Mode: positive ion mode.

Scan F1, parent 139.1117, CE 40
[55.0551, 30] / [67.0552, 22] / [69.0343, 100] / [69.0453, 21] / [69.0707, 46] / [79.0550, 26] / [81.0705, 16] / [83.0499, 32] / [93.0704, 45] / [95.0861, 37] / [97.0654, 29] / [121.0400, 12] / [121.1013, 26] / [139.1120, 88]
Fragment formulas: 95.0861 C7H11+, 93.0704 C7H9+, 83.0499 C5H7O+, 69.0707 C5H9+, 69.0343 C4H5O+, 55.0551 C4H7+. Composition C9H15O+; not identified further. Estimated probability 0.99. RT = 213 s

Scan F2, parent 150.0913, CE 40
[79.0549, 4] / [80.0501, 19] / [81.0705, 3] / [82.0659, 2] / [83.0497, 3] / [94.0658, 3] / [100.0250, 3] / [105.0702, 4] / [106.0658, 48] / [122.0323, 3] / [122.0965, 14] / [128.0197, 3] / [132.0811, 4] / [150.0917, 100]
Fragment formulas: 122.0965 C8H12N+, 106.0658 C7H8N+, 80.0501 C5H6N+. Composition C9H12NO+; not identified further. Estimated probability 1.00. RT = 214 s

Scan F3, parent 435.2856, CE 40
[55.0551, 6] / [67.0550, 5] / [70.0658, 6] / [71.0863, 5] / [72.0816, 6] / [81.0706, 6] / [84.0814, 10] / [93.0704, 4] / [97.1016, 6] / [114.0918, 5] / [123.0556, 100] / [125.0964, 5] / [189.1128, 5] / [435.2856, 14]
Ion formula probably C24H39N2O5+. This ion alone may not settle the call. Estimated probability 0.75. RT = 214 s

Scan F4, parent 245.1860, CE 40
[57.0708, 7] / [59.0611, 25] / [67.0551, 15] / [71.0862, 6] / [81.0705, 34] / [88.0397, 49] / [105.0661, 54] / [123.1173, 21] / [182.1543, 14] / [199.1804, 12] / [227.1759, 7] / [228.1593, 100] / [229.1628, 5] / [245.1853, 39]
Fragments: 228.1593 C12H22NO3+, 105.0661 C3H9N2O2+, 88.0397 C3H6NO2+, 81.0705 C6H9+. Likely formula C12H24N2O3 ([M+H]+, ion C12H25N2O3+). Estimated probability 0.98. RT = 215 s

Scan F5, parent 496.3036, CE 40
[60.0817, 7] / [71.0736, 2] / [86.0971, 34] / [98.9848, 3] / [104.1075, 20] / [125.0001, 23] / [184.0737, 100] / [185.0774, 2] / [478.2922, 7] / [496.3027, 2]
Fragments: 478.2922 C23H45NO7P+, 184.0737 C5H15NO4P+, 125.0001 C2H6O4P+, 104.1075 C5H14NO+, 86.0971 C5H12N+, 60.0817 C3H10N+. [M+H]+ of PC 15:0, C23H46NO8P. Estimated probability 0.95. RT = 216 s

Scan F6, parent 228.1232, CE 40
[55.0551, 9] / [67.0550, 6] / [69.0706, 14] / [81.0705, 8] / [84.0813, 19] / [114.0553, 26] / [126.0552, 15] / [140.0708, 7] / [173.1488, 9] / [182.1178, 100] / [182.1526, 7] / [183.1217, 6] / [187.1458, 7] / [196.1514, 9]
Main product ions: 182.1178 C10H16NO2+, 126.0552 C6H8NO2+, 114.0553 C5H8NO2+, 84.0813 C5H10N+, 69.0706 C5H9+, 55.0551 C4H7+. Likely formula C11H17NO4 ([M+H]+, ion C11H18NO4+). Estimated probability 0.91. RT = 217 s.
Possible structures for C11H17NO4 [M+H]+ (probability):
- 2-(2,6-dioxopiperidin-1-yl)-4-methylpentanoic acid, CC(C)CC(C(=O)O)N1C(=O)CCCC1=O 0.14
- 2-(2,6-dioxopiperidin-1-yl)-3-methylpentanoic acid, CCC(C)C(C(=O)O)N1C(=O)CCCC1=O 0.14
- 2-(2,6-dioxopiperidin-1-yl)hexanoic acid, CCCCC(C(=O)O)N1C(=O)CCCC1=O 0.08
- something else 0.64

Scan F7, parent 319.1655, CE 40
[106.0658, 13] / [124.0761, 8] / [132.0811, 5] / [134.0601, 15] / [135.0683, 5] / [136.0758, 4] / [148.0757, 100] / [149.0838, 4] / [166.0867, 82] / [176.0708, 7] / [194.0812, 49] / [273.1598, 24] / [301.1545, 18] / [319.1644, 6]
Peaks explained: 194.0812 C10H12NO3+, 166.0867 C9H12NO2+, 148.0757 C9H10NO+. Likely formula C17H22N2O4 ([M+H]+, ion C17H23N2O4+). Estimated probability 0.87. RT = 217 s

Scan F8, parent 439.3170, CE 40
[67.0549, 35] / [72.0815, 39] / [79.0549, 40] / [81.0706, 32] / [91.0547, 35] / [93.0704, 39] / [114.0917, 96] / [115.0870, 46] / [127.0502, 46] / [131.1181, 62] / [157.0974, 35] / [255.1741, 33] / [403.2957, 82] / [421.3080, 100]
Main product ions: 421.3080 C24H41N2O4+, 114.0917 C6H12NO+. Likely formula C24H42N2O5 ([M+H]+, ion C24H43N2O5+). Estimated probability 0.85. RT = 217 s

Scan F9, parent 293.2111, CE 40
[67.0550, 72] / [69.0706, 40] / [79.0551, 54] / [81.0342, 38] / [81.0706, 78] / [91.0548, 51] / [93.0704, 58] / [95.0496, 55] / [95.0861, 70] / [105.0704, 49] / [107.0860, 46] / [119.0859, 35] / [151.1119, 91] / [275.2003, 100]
No confident match or formula. RT = 218 s

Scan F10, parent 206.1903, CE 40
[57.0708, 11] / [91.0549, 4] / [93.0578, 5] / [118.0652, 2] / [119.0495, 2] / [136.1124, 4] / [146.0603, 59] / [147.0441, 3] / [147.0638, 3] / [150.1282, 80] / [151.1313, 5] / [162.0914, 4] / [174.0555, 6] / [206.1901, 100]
Likely formula C14H23N ([M+H]+, ion C14H24N+). Estimated probability 0.91. RT = 218 s

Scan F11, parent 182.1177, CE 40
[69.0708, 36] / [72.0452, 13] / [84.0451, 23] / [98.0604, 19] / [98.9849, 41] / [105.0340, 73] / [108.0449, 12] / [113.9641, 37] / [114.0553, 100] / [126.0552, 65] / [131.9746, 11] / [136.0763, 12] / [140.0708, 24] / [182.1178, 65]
Fragments: 140.0708 C7H10NO2+, 126.0552 C6H8NO2+, 114.0553 C5H8NO2+, 105.0340 C7H5O+, 84.0451 C4H6NO+, 69.0708 C5H9+. Composition C10H16NO2+; not identified further. Estimated probability 0.90. RT = 219 s

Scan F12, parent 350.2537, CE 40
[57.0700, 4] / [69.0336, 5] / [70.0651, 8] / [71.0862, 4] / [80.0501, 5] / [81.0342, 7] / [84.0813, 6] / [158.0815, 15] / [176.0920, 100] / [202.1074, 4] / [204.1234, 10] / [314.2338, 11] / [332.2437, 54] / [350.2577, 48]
Fragment formulas: 332.2437 C17H34NO5+, 176.0920 C7H14NO4+, 158.0815 C7H12NO3+. Likely formula C17H35NO6 ([M+H]+, ion C17H36NO6+). Estimated probability 0.77. RT = 219 s.
Possible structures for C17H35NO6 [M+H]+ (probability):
- CCCCCCCCOCCCN1C(O)C(O)C(O)C(O)C1CO (in silico) 0.10
- something else 0.90

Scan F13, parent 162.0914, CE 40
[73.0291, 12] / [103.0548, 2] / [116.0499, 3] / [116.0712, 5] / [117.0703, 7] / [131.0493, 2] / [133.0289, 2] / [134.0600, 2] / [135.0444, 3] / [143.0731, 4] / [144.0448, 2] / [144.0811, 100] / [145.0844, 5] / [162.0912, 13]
Assigned ions: 144.0811 C10H10N+, 117.0703 C9H9+. Composition C10H12NO+; not identified further. Estimated probability 1.00. RT = 219 s

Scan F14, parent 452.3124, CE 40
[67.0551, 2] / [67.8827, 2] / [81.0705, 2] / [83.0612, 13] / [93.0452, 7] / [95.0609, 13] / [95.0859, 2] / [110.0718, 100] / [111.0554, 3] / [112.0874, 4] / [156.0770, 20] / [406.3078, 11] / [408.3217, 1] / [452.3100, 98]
No confident match or formula. RT = 219 s

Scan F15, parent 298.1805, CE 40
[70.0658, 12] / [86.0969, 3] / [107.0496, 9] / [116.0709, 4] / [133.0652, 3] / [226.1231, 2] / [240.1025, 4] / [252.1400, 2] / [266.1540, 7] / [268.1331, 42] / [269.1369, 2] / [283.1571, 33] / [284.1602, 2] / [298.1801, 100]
Composition C19H24NO2+; not identified further. Estimated probability 0.95. RT = 221 s

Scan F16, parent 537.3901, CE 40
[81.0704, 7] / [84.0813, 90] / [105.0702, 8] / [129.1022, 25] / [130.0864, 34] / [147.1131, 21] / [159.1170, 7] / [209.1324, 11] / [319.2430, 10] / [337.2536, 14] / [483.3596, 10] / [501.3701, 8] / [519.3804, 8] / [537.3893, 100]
Assigned ions: 147.1131 C6H15N2O2+, 130.0864 C6H12NO2+, 129.1022 C6H13N2O+, 84.0813 C5H10N+. Lys-CA, C30H52N2O6, [M+H]+, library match (level 2). SMILES CC(CCC(=O)NC(CCCCN)C(=O)O)C1CCC2C3C(O)CC4CC(O)CCC4(C)C3CC(O)C12C. RT = 221 s

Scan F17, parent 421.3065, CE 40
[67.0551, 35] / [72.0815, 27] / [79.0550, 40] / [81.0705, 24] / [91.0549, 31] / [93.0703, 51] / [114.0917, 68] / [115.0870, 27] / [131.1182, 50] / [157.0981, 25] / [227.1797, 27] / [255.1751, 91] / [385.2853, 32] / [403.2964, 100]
Ion formula probably C24H41N2O4+. This ion alone may not settle the call. Estimated probability 0.83. RT = 222 s

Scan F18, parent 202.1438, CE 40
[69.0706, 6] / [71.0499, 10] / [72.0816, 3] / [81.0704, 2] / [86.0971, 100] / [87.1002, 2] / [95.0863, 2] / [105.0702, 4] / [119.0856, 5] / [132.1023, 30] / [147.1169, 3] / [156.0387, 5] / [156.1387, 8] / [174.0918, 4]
Assigned ions: 132.1023 C6H14NO2+, 86.0971 C5H12N+, 71.0499 C4H7O+. Likely formula C10H19NO3 ([M+H]+, ion C10H20NO3+). Estimated probability 0.96. RT = 222 s

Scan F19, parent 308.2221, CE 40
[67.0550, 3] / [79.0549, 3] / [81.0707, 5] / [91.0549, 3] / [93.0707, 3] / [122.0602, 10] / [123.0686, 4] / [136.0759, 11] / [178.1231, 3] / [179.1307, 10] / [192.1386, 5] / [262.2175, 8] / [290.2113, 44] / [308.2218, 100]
Peaks explained: 290.2113 C18H28NO2+, 262.2175 C17H28NO+, 136.0759 C8H10NO+, 122.0602 C7H8NO+. Likely formula C18H29NO3 ([M+H]+, ion C18H30NO3+). Estimated probability 0.94. RT = 224 s.
Possible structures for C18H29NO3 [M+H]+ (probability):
- 1-hydroxy-12-(5-hydroxy-6-methylpyridin-2-yl)dodecan-6-one, Cc1nc(CCCCCCC(=O)CCCCCO)ccc1O 0.07
- CCCCCc1nc(CCCCCCCC(=O)O)ccc1O (in silico) 0.06
- something else 0.87

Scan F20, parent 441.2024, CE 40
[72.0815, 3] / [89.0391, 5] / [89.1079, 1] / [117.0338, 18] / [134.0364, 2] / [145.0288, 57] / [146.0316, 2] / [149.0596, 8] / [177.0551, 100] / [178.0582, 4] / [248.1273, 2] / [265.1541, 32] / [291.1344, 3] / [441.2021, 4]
Characteristic ions: 177.0551 feruloyl acylium. Level 2: Diferuloyl putrescine | C24H28N2O6 | [M+H]+ | COc1cc(C=CC(=O)NCCCCNC(=O)C=Cc2ccc(O)c(OC)c2)ccc1O. RT = 225 s

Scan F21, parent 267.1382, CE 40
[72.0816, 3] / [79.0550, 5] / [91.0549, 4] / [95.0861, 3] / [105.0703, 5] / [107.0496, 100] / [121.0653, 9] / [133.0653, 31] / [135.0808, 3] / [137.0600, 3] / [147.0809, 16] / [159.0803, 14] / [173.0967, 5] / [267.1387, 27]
Fragments: 159.0803 C11H11O+, 147.0809 C10H11O+, 133.0653 C9H9O+, 121.0653 C8H9O+, 107.0496 C7H7O+, 105.0703 C8H9+. Composition C18H19O2+; not identified further. Estimated probability 1.00. RT = 225 s

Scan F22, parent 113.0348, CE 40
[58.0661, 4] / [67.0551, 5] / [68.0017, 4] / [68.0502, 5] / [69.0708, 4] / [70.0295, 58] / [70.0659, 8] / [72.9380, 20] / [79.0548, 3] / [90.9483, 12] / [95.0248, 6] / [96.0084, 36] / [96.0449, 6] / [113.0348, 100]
Main product ions: 96.0084 C4H2NO2+, 95.0248 C4H3N2O+, 70.0295 C3H4NO+. Likely formula C4H4N2O2 ([M+H]+, ion C4H5N2O2+). Estimated probability 0.99. RT = 228 s.
Possible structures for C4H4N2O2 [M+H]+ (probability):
- Uracil, O=c1cc[nH]c(=O)[nH]1 0.31
- something else 0.69

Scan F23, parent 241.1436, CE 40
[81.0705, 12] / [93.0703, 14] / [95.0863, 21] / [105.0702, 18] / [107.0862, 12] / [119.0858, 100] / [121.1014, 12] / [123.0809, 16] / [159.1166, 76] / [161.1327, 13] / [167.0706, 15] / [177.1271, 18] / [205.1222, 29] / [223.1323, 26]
Assigned ions: 205.1222 C13H17O2+, 177.1271 C12H17O+, 159.1166 C12H15+, 119.0858 C9H11+, 105.0702 C8H9+, 95.0863 C7H11+. Likely formula C13H20O4 ([M+H]+, ion C13H21O4+). Estimated probability 0.90. RT = 229 s

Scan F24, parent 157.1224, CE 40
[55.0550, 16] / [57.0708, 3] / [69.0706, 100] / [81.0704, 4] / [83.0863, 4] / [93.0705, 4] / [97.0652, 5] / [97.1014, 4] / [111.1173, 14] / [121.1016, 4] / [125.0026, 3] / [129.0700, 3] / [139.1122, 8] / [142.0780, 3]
Fragments: 139.1122 C9H15O+, 111.1173 C8H15+, 69.0706 C5H9+, 55.0550 C4H7+. Likely formula C9H16O2 ([M+H]+, ion C9H17O2+). Estimated probability 0.98. RT = 229 s.
Possible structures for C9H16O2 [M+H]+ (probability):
- Delta-nonalactone, CCCCC1CCCC(=O)O1 0.05
- 5-butan-2-yl-3-methyloxolan-2-one, CCC(C)C1CC(C)C(=O)O1 0.04
- 3-methyl-6-propyloxan-2-one, CCCC1CCC(C)C(=O)O1 0.04
- 7-ethyl-3-methyloxepan-2-one, CCC1CCCC(C)C(=O)O1 0.04
- something else 0.83

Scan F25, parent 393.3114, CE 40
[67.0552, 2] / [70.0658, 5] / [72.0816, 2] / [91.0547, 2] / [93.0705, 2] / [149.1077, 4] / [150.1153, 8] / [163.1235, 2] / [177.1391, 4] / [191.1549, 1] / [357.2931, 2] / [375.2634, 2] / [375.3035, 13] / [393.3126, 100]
Main product ions: 375.3035 C23H39N2O2+, 177.1391 C11H17N2+, 149.1077 C9H13N2+, 70.0658 C4H8N+. Ion formula probably C23H41N2O3+. Estimated probability 0.54. RT = 230 s

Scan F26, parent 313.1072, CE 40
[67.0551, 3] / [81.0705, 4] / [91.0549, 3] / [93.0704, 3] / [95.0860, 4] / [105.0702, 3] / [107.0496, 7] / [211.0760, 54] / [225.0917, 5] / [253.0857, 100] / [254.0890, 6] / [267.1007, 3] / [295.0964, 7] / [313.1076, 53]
Peaks explained: 295.0964 C18H15O4+, 253.0857 C16H13O3+, 211.0760 C14H11O2+, 107.0496 C7H7O+. Ion formula probably C18H17O5+. Estimated probability 0.63. RT = 230 s.
Possible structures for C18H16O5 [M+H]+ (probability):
- Combretastatin D-1, O=C1CCc2ccc(O)c(c2)Oc2ccc(cc2)C2OC2CO1 0.26
- O=C1CCc2ccc(O)c(c2)Oc2cccc(c2)C2OC2CO1 0.04
- something else 0.70

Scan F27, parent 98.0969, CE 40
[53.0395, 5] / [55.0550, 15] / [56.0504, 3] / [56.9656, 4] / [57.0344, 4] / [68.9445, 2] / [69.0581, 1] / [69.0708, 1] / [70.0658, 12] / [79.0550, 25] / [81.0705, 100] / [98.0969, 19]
Fragments: 81.0705 C6H9+, 55.0550 C4H7+. Composition C6H12N+; not identified further. Estimated probability 0.99. RT = 231 s

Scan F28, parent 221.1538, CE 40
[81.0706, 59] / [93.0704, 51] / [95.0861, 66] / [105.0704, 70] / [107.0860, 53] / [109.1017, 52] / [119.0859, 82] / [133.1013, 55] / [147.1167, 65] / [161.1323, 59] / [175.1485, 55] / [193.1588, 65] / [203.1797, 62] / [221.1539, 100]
Main product ions: 119.0859 C9H11+, 105.0704 C8H9+. Composition C14H21O2+; not identified further. Estimated probability 1.00. RT = 231 s

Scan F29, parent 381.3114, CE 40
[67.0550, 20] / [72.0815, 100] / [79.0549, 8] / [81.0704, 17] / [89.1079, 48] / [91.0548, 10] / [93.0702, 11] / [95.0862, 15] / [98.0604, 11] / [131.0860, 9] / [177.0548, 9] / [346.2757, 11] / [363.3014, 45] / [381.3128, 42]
Fragments: 89.1079 C4H13N2+, 72.0815 C4H10N+. Composition C22H41N2O3+; not identified further. Estimated probability 1.00. RT = 233 s

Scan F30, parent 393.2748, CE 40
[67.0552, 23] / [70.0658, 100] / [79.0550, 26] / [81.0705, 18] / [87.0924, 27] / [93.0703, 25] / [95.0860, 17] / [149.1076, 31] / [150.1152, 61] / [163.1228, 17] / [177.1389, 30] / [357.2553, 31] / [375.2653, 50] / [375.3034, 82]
Fragments: 375.2653 C22H35N2O3+, 357.2553 C22H33N2O2+, 70.0658 C4H8N+. Composition C22H37N2O4+; not identified further. Estimated probability 0.99. RT = 233 s

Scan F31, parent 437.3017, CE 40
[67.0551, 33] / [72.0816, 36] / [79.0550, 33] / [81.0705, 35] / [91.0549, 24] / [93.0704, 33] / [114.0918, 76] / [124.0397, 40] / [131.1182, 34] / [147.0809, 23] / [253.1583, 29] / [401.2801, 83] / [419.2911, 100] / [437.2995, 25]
Fragment formulas: 419.2911 C24H39N2O4+, 401.2801 C24H37N2O3+, 124.0397 C6H6NO2+, 114.0918 C6H12NO+, 81.0705 C6H9+, 72.0816 C4H10N+. Formula only (level 4): C24H40N2O5, [M+H]+. RT = 234 s

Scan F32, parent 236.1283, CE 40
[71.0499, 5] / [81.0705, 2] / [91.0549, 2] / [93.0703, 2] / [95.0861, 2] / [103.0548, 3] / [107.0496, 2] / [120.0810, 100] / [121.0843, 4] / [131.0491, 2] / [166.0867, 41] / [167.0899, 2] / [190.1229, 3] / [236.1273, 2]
Level 2: Phe-C4:0 | C13H17NO3 | [M+H]+ | CCCC(=O)NC(Cc1ccccc1)C(=O)O. RT = 234 s

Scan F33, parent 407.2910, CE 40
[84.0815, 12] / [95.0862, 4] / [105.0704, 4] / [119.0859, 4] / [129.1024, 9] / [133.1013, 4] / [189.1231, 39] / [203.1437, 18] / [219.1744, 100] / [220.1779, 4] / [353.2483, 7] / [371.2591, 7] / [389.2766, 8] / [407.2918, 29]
Main product ions: 219.1744 C15H23O+, 203.1437 C14H19O+, 129.1024 C6H13N2O+, 84.0815 C5H10N+. Likely formula C23H38N2O4 ([M+H]+, ion C23H39N2O4+). Estimated probability 0.96. RT = 235 s

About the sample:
Source: Mus musculus
Acquired on: ABI Sciex 5600 TripleTOF
Sample: material: Feces; treatment: ovariectomy plus saline injection; sample source: feces; chromatography: Reversed phase; ACQUITY UPLC BEH C18 (100 x 2.1mm,1.7um)
Title: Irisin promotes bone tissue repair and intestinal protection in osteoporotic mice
